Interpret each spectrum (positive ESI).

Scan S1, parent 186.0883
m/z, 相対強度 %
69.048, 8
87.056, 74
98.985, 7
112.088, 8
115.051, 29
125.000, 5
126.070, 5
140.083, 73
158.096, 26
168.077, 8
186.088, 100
The ion is C7H12N3O3+. (p = 0.98). RT = 17 s

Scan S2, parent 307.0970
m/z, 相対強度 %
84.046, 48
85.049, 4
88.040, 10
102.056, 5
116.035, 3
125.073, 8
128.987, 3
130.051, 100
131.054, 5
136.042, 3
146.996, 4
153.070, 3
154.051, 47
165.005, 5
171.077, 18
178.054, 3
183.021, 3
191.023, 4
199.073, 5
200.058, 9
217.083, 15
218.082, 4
The ion is C11H19N2O6S+. (p = 0.99). RT = 18 s.
Ranked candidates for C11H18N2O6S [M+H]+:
Glutamyl-S-(C3H5)-Cysteine sulfoxide, CC=C[S+]([O-])CC(NC(=O)CCC(N)C(=O)O)C(=O)O: 0.25
other: 0.75

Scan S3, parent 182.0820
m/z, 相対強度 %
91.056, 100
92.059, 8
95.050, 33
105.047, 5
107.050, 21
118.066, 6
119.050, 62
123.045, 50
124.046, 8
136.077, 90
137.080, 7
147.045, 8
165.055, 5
Tyrosine, C9H11NO3, [M+H]+, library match (level 2). SMILES NC(Cc1ccc(O)cc1)C(=O)O. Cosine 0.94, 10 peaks. RT = 20 s

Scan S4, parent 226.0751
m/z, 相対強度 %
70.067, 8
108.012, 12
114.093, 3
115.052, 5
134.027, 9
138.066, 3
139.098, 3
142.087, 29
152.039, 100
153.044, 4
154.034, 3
Ion C7H16NO5S+, likely [M+H]+ of C7H15NO5S; structure open. (p = 0.95). RT = 23 s

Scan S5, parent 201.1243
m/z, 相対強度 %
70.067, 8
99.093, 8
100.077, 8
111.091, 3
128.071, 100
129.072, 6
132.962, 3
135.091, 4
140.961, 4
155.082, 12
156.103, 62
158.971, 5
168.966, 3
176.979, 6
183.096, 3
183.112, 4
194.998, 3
The ion is C9H17N2O3+. (p = 0.96). RT = 30 s

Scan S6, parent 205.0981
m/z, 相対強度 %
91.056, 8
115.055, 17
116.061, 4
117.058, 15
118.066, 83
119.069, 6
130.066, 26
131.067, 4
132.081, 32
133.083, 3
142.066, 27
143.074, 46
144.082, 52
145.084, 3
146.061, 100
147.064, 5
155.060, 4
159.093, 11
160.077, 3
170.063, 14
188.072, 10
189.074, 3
Putatively Tryptophan (C11H12N2O2, [M+H]+): NC(Cc1c[nH]c2ccccc12)C(=O)O A positional isomer or stereoisomer could give the same spectrum. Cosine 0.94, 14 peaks. RT = 57 s

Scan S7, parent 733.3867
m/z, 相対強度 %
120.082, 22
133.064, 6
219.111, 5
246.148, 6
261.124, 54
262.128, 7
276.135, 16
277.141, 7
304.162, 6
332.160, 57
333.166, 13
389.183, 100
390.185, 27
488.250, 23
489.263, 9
Unassigned. RT = 265 s

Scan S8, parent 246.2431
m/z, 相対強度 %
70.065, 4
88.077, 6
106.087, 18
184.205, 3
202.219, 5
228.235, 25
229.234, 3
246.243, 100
The ion is C14H32NO2+. (p = 1.00). RT = 303 s

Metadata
Source given for the study: food metagenome
MS platform: maXis
Preparation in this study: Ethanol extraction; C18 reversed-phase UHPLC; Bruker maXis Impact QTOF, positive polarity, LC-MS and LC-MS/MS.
Setting: New York food
Material: food
Method: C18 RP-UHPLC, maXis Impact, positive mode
Extract: ethanol
Study: UrbanizationGradient Foods
